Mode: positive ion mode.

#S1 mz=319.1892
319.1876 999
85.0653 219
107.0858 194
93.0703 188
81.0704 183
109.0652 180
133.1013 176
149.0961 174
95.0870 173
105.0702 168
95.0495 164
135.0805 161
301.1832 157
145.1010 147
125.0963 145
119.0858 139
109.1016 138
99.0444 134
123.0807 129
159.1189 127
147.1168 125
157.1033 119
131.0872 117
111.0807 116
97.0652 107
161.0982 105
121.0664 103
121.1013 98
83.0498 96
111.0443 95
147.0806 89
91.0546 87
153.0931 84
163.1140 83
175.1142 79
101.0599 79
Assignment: Not annotated. Observed at 3.8 min.

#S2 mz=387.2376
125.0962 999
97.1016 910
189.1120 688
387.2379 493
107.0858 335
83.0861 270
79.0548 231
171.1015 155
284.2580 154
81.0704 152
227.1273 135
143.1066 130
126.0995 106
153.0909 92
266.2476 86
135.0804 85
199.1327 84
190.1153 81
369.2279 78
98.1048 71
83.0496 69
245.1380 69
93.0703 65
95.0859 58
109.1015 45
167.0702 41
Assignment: The ion is C20H35O7+. (p = 0.97). Observed at 3.8 min.
Annotated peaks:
  79.0548: C6H7+
  81.0704: C6H9+
  83.0496: C5H7O+
  83.0861: C6H11+
  93.0703: C7H9+
  95.0859: C7H11+
  97.1016: C7H13+
  107.0858: C8H11+
  109.1015: C8H13+
  143.1066: C8H15O2+
  153.0909: C9H13O2+
  167.0702: C9H11O3+
  171.1015: C9H15O3+
  189.1120: C9H17O4+ (C11H18O3 lost)
  199.1327: C11H19O3+ (C9H16O4 lost)
  227.1273: C12H19O4+ (C8H16O3 lost)
  245.1380: C12H21O5+ (C8H14O2 lost)
  369.2279: C20H33O6+ (H2O lost)
  387.2379: C20H35O7+ (precursor)

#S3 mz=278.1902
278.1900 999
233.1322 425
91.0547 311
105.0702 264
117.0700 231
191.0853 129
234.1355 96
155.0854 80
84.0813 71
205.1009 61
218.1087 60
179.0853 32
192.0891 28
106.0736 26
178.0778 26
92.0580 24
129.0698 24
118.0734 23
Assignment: [M+H]+ of Amitriptyline (C20H23N); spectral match. CN(C)CCC=C1c2ccccc2CCc2ccccc21. Class: Dibenzocycloheptenes. Observed at 3.9 min.
Annotated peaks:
  84.0813: C5H10N+ (C15H14 lost)
  91.0547: C7H7+ benzyl/tropylium
  105.0702: C8H9+ (C12H15N lost)
  117.0700: C9H9+ (C11H15N lost)
  129.0698: C10H9+ (C10H15N lost)
  155.0854: C12H11+ (C8H13N lost)
  179.0853: C14H11+ (C6H13N lost)
  191.0853: C15H11+ (C5H13N lost)
  205.1009: C16H13+ (piece *C=C1c2ccccc2CCc2ccccc21)
  218.1087: C17H14+•
  233.1322: C18H17+ (C2H7N lost)
  278.1900: C20H24N+ (precursor)

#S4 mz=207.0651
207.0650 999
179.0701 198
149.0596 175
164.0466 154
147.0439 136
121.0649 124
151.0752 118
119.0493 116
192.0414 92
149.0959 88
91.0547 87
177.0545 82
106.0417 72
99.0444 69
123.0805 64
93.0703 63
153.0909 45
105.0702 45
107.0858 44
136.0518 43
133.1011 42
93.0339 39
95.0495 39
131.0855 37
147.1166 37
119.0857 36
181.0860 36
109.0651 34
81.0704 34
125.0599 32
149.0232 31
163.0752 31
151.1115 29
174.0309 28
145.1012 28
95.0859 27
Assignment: The ion is C11H11O4+. (p = 1.00). Observed at 3.9 min.
Annotated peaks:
  91.0547: C7H7+ (C4H4O4 lost)
  93.0339: C6H5O+ (C5H6O3 lost)
  93.0703: C7H9+ (C4H2O4 lost)
  95.0495: C6H7O+ (C5H4O3 lost)
  99.0444: C5H7O2+ (C6H4O2 lost)
  105.0702: C8H9+ (C3H2O4 lost)
  106.0417: C7H6O+•
  107.0858: C8H11+ (C3O4 lost)
  109.0651: C7H9O+ (C4H2O3 lost)
  119.0493: C8H7O+ (C3H4O3 lost)
  119.0857: C9H11+ (C2O4 lost)
  121.0649: C8H9O+ (C3H2O3 lost)
  125.0599: C7H9O2+ (C4H2O2 lost)
  136.0518: C8H8O2+•
  147.0439: C9H7O2+ (C2H4O2 lost)
  149.0232: C8H5O3+ (C3H6O lost)
  149.0596: C9H9O2+ (C2H2O2 lost)
  151.0752: C9H11O2+ (C2O2 lost)
  163.0752: C10H11O2+ (CO2 lost)
  164.0466: C9H8O3+•
  174.0309: C10H6O3+•
  177.0545: C10H9O3+ (CH2O lost)
  179.0701: C10H11O3+ (CO lost)
  192.0414: C10H8O4+•
  207.0650: C11H11O4+ (precursor)

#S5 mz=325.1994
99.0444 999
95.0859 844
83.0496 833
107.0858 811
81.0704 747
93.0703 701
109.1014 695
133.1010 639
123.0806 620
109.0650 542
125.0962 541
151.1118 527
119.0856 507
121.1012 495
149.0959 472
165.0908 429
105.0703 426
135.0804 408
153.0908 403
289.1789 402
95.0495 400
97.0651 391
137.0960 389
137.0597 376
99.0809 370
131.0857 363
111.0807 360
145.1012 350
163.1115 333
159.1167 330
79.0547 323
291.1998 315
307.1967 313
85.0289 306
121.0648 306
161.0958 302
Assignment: The ion is C18H29O5+. (p = 0.93). Observed at 3.9 min.
Annotated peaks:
  79.0547: C6H7+
  81.0704: C6H9+
  83.0496: C5H7O+
  85.0289: C4H5O2+
  93.0703: C7H9+
  95.0495: C6H7O+
  95.0859: C7H11+
  97.0651: C6H9O+
  99.0444: C5H7O2+
  99.0809: C6H11O+
  105.0703: C8H9+
  107.0858: C8H11+
  109.0650: C7H9O+
  109.1014: C8H13+
  111.0807: C7H11O+
  119.0856: C9H11+
  121.0648: C8H9O+
  131.0857: C10H11+ (C8H18O5 lost)
  133.1010: C10H13+ (C8H16O5 lost)
  137.0597: C8H9O2+ (C10H20O3 lost)
  137.0960: C9H13O+ (C9H16O4 lost)
  145.1012: C11H13+ (C7H16O5 lost)
  149.0959: C10H13O+ (C8H16O4 lost)
  151.1118: C10H15O+ (C8H14O4 lost)
  153.0908: C9H13O2+ (C9H16O3 lost)
  159.1167: C12H15+ (C6H14O5 lost)
  161.0958: C11H13O+ (C7H16O4 lost)
  163.1115: C11H15O+ (C7H14O4 lost)
  165.0908: C10H13O2+ (C8H16O3 lost)
  289.1789: C18H25O3+ (2 H2O lost)

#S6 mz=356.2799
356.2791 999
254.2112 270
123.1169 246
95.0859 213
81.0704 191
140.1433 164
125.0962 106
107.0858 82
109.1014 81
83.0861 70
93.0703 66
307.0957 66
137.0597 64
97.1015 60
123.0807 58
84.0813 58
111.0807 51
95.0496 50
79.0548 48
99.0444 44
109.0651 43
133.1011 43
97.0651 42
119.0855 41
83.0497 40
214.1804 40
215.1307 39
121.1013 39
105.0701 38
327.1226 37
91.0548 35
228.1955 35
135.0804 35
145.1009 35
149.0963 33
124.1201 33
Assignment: Precursor ion composition C20H38NO4+; no structure assigned. Observed at 3.9 min.
Annotated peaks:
  79.0548: C6H7+
  81.0704: C6H9+
  83.0497: C5H7O+
  83.0861: C6H11+
  91.0548: C7H7+
  93.0703: C7H9+
  95.0496: C6H7O+
  95.0859: C7H11+
  97.0651: C6H9O+
  97.1015: C7H13+
  99.0444: C5H7O2+
  105.0701: C8H9+
  107.0858: C8H11+
  109.0651: C7H9O+
  109.1014: C8H13+
  111.0807: C7H11O+
  119.0855: C9H11+
  123.1169: C9H15+
  133.1011: C10H13+
  137.0597: C8H9O2+
  145.1009: C11H13+
  149.0963: C10H13O+
  214.1804: C12H24NO2+ (C8H14O2 lost)
  228.1955: C13H26NO2+ (C7H12O2 lost)
  254.2112: C15H28NO2+ (C5H10O2 lost)
  356.2791: C20H38NO4+ (precursor)

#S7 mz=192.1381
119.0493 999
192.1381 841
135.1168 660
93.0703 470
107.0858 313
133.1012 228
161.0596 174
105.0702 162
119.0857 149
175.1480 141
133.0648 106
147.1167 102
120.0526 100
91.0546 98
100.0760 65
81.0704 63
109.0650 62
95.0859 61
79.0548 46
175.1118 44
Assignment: The ion is C12H18NO+. (p = 1.00). Observed at 3.9 min.
Annotated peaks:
  79.0548: C6H7+ (C6H11NO lost)
  81.0704: C6H9+ (C6H9NO lost)
  91.0546: C7H7+ (C5H11NO lost)
  93.0703: C7H9+ (C5H9NO lost)
  95.0859: C7H11+ (C5H7NO lost)
  100.0760: C5H10NO+ (C7H8 lost)
  105.0702: C8H9+ (C4H9NO lost)
  107.0858: C8H11+ (C4H7NO lost)
  109.0650: C7H9O+ (C5H9N lost)
  119.0493: C8H7O+ (C4H11N lost)
  119.0857: C9H11+ (C3H7NO lost)
  133.0648: C9H9O+ (C3H9N lost)
  133.1012: C10H13+ (C2H5NO lost)
  135.1168: C10H15+ (C2H3NO lost)
  147.1167: C11H15+ (CH3NO lost)
  175.1118: C12H15O+ (NH3 lost)
  192.1381: C12H18NO+ (precursor)

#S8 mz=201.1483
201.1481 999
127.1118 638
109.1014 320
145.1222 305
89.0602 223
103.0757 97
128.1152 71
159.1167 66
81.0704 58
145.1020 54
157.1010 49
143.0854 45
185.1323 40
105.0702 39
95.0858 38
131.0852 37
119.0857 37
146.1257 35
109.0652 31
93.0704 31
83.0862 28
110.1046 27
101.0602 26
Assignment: The ion is C11H21O3+. (p = 1.00). Observed at 3.9 min.
Annotated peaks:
  81.0704: C6H9+ (C5H12O3 lost)
  83.0862: C6H11+ (C5H10O3 lost)
  93.0704: C7H9+ (C4H12O3 lost)
  95.0858: C7H11+ (C4H10O3 lost)
  101.0602: C5H9O2+ (C6H12O lost)
  103.0757: C5H11O2+ (C6H10O lost)
  105.0702: C8H9+ (C3H12O3 lost)
  109.0652: C7H9O+ (C4H12O2 lost)
  109.1014: C8H13+ (C3H8O3 lost)
  119.0857: C9H11+ (C2H10O3 lost)
  127.1118: C8H15O+ (C3H6O2 lost)
  131.0852: C10H11+ (CH10O3 lost)
  145.1222: C8H17O2+ (C3H4O lost)
  201.1481: C11H21O3+ (precursor)

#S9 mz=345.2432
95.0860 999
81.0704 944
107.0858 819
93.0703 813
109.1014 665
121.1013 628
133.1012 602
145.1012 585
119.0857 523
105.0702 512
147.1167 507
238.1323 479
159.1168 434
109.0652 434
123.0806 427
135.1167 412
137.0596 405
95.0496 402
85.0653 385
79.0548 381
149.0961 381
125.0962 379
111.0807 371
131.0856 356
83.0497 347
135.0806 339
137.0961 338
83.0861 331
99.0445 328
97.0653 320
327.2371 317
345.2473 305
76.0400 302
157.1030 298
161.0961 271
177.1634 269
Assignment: The ion is C22H33O3+. (p = 1.00). Observed at 3.9 min.
Annotated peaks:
  79.0548: C6H7+
  81.0704: C6H9+
  83.0497: C5H7O+
  83.0861: C6H11+
  85.0653: C5H9O+
  93.0703: C7H9+
  95.0496: C6H7O+
  95.0860: C7H11+
  97.0653: C6H9O+
  99.0445: C5H7O2+
  105.0702: C8H9+
  107.0858: C8H11+
  109.0652: C7H9O+
  109.1014: C8H13+
  111.0807: C7H11O+
  119.0857: C9H11+
  131.0856: C10H11+
  133.1012: C10H13+
  135.1167: C10H15+
  137.0596: C8H9O2+
  137.0961: C9H13O+
  145.1012: C11H13+
  147.1167: C11H15+ (C11H18O3 lost)
  149.0961: C10H13O+ (C12H20O2 lost)
  159.1168: C12H15+ (C10H18O3 lost)
  161.0961: C11H13O+ (C11H20O2 lost)
  177.1634: C13H21+ (C9H12O3 lost)

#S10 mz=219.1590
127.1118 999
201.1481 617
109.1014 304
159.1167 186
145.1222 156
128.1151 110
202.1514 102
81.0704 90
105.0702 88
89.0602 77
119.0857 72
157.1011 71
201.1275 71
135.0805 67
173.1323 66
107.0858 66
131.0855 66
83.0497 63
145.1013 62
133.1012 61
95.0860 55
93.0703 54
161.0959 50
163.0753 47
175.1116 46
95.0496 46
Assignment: Ion C11H23O4+, likely [M+H]+ of C11H22O4; structure open. (p = 0.98). Observed at 3.9 min.
Annotated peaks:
  81.0704: C6H9+ (C5H14O4 lost)
  83.0497: C5H7O+ (C6H16O3 lost)
  89.0602: C4H9O2+ (C7H14O2 lost)
  93.0703: C7H9+ (C4H14O4 lost)
  95.0496: C6H7O+ (C5H16O3 lost)
  95.0860: C7H11+ (C4H12O4 lost)
  105.0702: C8H9+ (C3H14O4 lost)
  107.0858: C8H11+ (C3H12O4 lost)
  109.1014: C8H13+ (C3H10O4 lost)
  119.0857: C9H11+ (C2H12O4 lost)
  127.1118: C8H15O+ (C3H8O3 lost)
  131.0855: C10H11+ (CH12O4 lost)
  133.1012: C10H13+ (CH10O4 lost)
  145.1222: C8H17O2+ (C3H6O2 lost)
  201.1481: C11H21O3+ (H2O lost)

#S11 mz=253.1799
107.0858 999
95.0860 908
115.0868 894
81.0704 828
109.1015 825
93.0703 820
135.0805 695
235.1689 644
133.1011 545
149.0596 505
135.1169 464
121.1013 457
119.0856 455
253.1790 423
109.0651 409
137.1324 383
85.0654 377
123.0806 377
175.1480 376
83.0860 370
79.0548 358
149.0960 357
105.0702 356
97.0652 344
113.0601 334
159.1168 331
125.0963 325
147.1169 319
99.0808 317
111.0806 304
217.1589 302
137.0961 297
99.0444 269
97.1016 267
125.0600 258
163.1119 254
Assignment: Ion C15H25O3+, likely [M+H]+ of C15H24O3; structure open. (p = 0.94). Observed at 4.0 min.
Annotated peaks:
  79.0548: C6H7+ (C9H18O3 lost)
  81.0704: C6H9+ (C9H16O3 lost)
  83.0860: C6H11+ (C9H14O3 lost)
  85.0654: C5H9O+ (C10H16O2 lost)
  93.0703: C7H9+ (C8H16O3 lost)
  95.0860: C7H11+ (C8H14O3 lost)
  97.0652: C6H9O+ (C9H16O2 lost)
  97.1016: C7H13+ (C8H12O3 lost)
  99.0444: C5H7O2+ (C10H18O lost)
  99.0808: C6H11O+ (C9H14O2 lost)
  105.0702: C8H9+ (C7H16O3 lost)
  107.0858: C8H11+ (C7H14O3 lost)
  109.0651: C7H9O+ (C8H16O2 lost)
  109.1015: C8H13+ (C7H12O3 lost)
  111.0806: C7H11O+ (C8H14O2 lost)
  113.0601: C6H9O2+ (C9H16O lost)
  119.0856: C9H11+ (C6H14O3 lost)
  125.0600: C7H9O2+ (C8H16O lost)
  133.1011: C10H13+ (C5H12O3 lost)
  135.1169: C10H15+ (C5H10O3 lost)
  137.0961: C9H13O+ (C6H12O2 lost)
  137.1324: C10H17+ (C5H8O3 lost)
  147.1169: C11H15+ (C4H10O3 lost)
  149.0960: C10H13O+ (C5H12O2 lost)
  159.1168: C12H15+ (C3H10O3 lost)
  163.1119: C11H15O+ (C4H10O2 lost)
  175.1480: C13H19+ (C2H6O3 lost)
  217.1589: C15H21O+ (2 H2O lost)
  235.1689: C15H23O2+ (H2O lost)
  253.1790: C15H25O3+ (precursor)

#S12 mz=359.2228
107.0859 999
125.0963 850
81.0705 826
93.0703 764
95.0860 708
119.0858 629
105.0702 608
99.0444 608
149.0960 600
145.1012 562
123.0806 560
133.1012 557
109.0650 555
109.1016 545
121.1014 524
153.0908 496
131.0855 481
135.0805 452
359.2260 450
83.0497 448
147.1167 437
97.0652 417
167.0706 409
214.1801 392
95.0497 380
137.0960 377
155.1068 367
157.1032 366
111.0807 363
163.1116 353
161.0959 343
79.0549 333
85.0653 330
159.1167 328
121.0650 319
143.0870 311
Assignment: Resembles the [M+H]+ spectrum of Allethrin (C=CCC1=C(C)C(OC(=O)C2C(C=C(C)C)C2(C)C)CC1=O, m/z 303.1955); the precursor differs by +C3H4O. Likely C22H30O4, observed as [M+H]+. The formula is firmer than the structure. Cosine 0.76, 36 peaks. Observed at 4.0 min.
Annotated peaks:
  79.0549: C6H7+
  81.0705: C6H9+
  83.0497: C5H7O+
  93.0703: C7H9+
  95.0497: C6H7O+
  95.0860: C7H11+
  97.0652: C6H9O+
  99.0444: C5H7O2+
  105.0702: C8H9+
  107.0859: C8H11+
  109.0650: C7H9O+
  109.1016: C8H13+
  119.0858: C9H11+
  121.0650: C8H9O+
  131.0855: C10H11+
  133.1012: C10H13+
  137.0960: C9H13O+
  145.1012: C11H13+
  147.1167: C11H15+
  149.0960: C10H13O+
  153.0908: C9H13O2+
  159.1167: C12H15+
  161.0959: C11H13O+ (C11H18O3 lost)
  163.1116: C11H15O+ (C11H16O3 lost)
  167.0706: C9H11O3+ (C13H20O lost)
  359.2260: C22H31O4+ (precursor)

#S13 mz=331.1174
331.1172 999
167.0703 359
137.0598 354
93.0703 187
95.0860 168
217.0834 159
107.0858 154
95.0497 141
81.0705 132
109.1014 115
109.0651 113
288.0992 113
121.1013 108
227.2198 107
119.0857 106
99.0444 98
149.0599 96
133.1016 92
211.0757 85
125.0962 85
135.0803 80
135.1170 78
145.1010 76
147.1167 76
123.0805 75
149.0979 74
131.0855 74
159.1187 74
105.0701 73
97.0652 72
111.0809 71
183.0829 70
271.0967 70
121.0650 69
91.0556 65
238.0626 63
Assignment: The ion is C18H19O6+. (p = 0.97). Observed at 4.0 min.
Annotated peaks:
  81.0705: C6H9+
  93.0703: C7H9+
  95.0497: C6H7O+
  95.0860: C7H11+
  97.0652: C6H9O+
  99.0444: C5H7O2+
  105.0701: C8H9+
  107.0858: C8H11+
  109.0651: C7H9O+
  109.1014: C8H13+
  111.0809: C7H11O+
  119.0857: C9H11+
  121.0650: C8H9O+
  131.0855: C10H11+
  133.1016: C10H13+ (C8H6O6 lost)
  135.1170: C10H15+ (C8H4O6 lost)
  137.0598: C8H9O2+ (C10H10O4 lost)
  145.1010: C11H13+ (C7H6O6 lost)
  147.1167: C11H15+ (C7H4O6 lost)
  149.0599: C9H9O2+ (C9H10O4 lost)
  167.0703: C9H11O3+ (C9H8O3 lost)
  211.0757: C14H11O2+ (C4H8O4 lost)
  238.0626: C15H10O3+•
  271.0967: C16H15O4+ (C2H4O2 lost)
  288.0992: C16H16O5+•
  331.1172: C18H19O6+ (precursor)

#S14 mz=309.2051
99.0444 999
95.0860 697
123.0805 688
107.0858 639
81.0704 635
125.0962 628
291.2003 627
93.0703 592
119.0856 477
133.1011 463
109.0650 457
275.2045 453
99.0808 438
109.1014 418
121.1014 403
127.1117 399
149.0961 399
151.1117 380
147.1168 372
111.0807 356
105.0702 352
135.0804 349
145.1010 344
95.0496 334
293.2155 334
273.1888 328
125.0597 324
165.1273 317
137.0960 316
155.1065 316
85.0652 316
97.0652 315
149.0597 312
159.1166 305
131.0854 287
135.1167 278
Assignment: The ion is C18H29O4+. (p = 1.00). Observed at 4.0 min.
Annotated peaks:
  81.0704: C6H9+
  85.0652: C5H9O+
  93.0703: C7H9+
  95.0496: C6H7O+
  95.0860: C7H11+
  97.0652: C6H9O+
  99.0444: C5H7O2+
  99.0808: C6H11O+
  105.0702: C8H9+
  107.0858: C8H11+
  109.0650: C7H9O+
  109.1014: C8H13+
  111.0807: C7H11O+ (C11H18O3 lost)
  119.0856: C9H11+ (C9H18O4 lost)
  125.0597: C7H9O2+ (C11H20O2 lost)
  127.1117: C8H15O+ (C10H14O3 lost)
  131.0854: C10H11+ (C8H18O4 lost)
  133.1011: C10H13+ (C8H16O4 lost)
  135.1167: C10H15+ (C8H14O4 lost)
  137.0960: C9H13O+ (C9H16O3 lost)
  145.1010: C11H13+ (C7H16O4 lost)
  147.1168: C11H15+ (C7H14O4 lost)
  149.0597: C9H9O2+ (C9H20O2 lost)
  149.0961: C10H13O+ (C8H16O3 lost)
  151.1117: C10H15O+ (C8H14O3 lost)
  155.1065: C9H15O2+ (C9H14O2 lost)
  159.1166: C12H15+ (C6H14O4 lost)
  165.1273: C11H17O+ (C7H12O3 lost)

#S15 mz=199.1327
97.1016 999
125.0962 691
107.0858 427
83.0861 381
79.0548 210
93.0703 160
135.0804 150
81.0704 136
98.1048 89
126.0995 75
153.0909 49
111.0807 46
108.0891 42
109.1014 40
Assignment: The ion is C11H19O3+. (p = 1.00). Observed at 4.0 min.
Annotated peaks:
  79.0548: C6H7+ (C5H12O3 lost)
  81.0704: C6H9+ (C5H10O3 lost)
  83.0861: C6H11+ (C5H8O3 lost)
  93.0703: C7H9+ (C4H10O3 lost)
  97.1016: C7H13+ (C4H6O3 lost)
  107.0858: C8H11+ (C3H8O3 lost)
  109.1014: C8H13+ (C3H6O3 lost)
  111.0807: C7H11O+ (C4H8O2 lost)
  153.0909: C9H13O2+ (C2H6O lost)
Possible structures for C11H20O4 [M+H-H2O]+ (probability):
  azelaic acid monoethyl ester, CCOC(=O)CCCCCCCC(=O)O (0.30)
  none of these (0.70)

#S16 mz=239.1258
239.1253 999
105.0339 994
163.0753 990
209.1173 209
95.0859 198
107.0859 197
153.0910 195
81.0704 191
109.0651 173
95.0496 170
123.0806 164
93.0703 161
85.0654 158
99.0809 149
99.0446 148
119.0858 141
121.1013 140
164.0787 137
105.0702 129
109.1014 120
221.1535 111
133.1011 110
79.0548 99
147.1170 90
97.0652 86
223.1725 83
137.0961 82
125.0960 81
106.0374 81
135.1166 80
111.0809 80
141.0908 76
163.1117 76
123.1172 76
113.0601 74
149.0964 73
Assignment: Ion C11H20NaO4+, likely [M+Na]+ of C11H20O4; structure open. This ion alone may not settle the call. (p = 0.91). Observed at 4.0 min.
Annotated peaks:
  79.0548: C6H7+ (C5H13NaO4 lost)
  81.0704: C6H9+ (C5H11NaO4 lost)
  85.0654: C5H9O+ (C6H11NaO3 lost)
  93.0703: C7H9+ (C4H11NaO4 lost)
  95.0496: C6H7O+ (C5H13NaO3 lost)
  95.0859: C7H11+ (C4H9NaO4 lost)
  97.0652: C6H9O+ (C5H11NaO3 lost)
  99.0446: C5H7O2+ (C6H13NaO2 lost)
  99.0809: C6H11O+ (C5H9NaO3 lost)
  105.0339: C7H5O+ (C4H15NaO3 lost)
  105.0702: C8H9+ (C3H11NaO4 lost)
  107.0859: C8H11+ (C3H9NaO4 lost)
  109.0651: C7H9O+ (C4H11NaO3 lost)
  109.1014: C8H13+ (C3H7NaO4 lost)
  111.0809: C7H11O+ (C4H9NaO3 lost)
  113.0601: C6H9O2+ (C5H11NaO2 lost)
  119.0858: C9H11+ (C2H9NaO4 lost)
  123.1172: C9H15+ (C2H5NaO4 lost)
  133.1011: C10H13+ (CH7NaO4 lost)
  135.1166: C10H15+ (CH5NaO4 lost)
  137.0961: C9H13O+ (C2H7NaO3 lost)
  141.0908: C8H13O2+ (C3H7NaO2 lost)
  147.1170: C11H15+ (H5NaO4 lost)
  149.0964: C10H13O+ (CH7NaO3 lost)
  153.0910: C9H13O2+ (C2H7NaO2 lost)
  163.1117: C11H15O+ (H5NaO3 lost)
  239.1253: C11H20NaO4+ (precursor)

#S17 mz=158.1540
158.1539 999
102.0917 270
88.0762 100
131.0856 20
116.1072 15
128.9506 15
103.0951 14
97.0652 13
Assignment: Ion C9H20NO+, likely [M+H]+ of C9H19NO; structure open. (p = 0.95). Observed at 4.0 min.
Annotated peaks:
  88.0762: C4H10NO+ (C5H10 lost)
  102.0917: C5H12NO+ (C4H8 lost)
  116.1072: C6H14NO+ (C3H6 lost)
  158.1539: C9H20NO+ (precursor)
Possible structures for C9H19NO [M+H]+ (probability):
  Nonanamide, CCCCCCCCC(N)=O (0.30)
  none of these (0.70)

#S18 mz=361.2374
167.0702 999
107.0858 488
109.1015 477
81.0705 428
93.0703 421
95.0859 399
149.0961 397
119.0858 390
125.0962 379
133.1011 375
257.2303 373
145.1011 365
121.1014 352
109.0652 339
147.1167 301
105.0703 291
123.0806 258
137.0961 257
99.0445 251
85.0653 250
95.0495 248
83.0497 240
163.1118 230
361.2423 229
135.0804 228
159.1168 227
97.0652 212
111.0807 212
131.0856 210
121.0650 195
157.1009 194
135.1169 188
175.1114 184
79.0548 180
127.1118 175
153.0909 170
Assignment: The ion is C22H33O4+. (p = 0.99). Observed at 4.1 min.
Annotated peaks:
  79.0548: C6H7+
  81.0705: C6H9+
  83.0497: C5H7O+
  85.0653: C5H9O+
  93.0703: C7H9+
  95.0495: C6H7O+
  95.0859: C7H11+
  97.0652: C6H9O+
  99.0445: C5H7O2+
  105.0703: C8H9+
  107.0858: C8H11+
  109.0652: C7H9O+
  109.1015: C8H13+
  111.0807: C7H11O+
  119.0858: C9H11+
  121.0650: C8H9O+
  127.1118: C8H15O+
  131.0856: C10H11+
  133.1011: C10H13+
  135.1169: C10H15+
  137.0961: C9H13O+
  145.1011: C11H13+
  147.1167: C11H15+
  149.0961: C10H13O+
  153.0909: C9H13O2+
  157.1009: C12H13+
  159.1168: C12H15+
  163.1118: C11H15O+ (C11H18O3 lost)
  167.0702: C9H11O3+ (C13H22O lost)
  175.1114: C12H15O+ (C10H18O3 lost)

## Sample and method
Source given for the study: environmental samples
Acquired on: Q-Exactive
Preparation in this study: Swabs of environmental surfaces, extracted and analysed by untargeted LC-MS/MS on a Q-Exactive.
Material: environmental swab
Setting: human habitat
Data set: MS Human Habitat Group 2
Keywords: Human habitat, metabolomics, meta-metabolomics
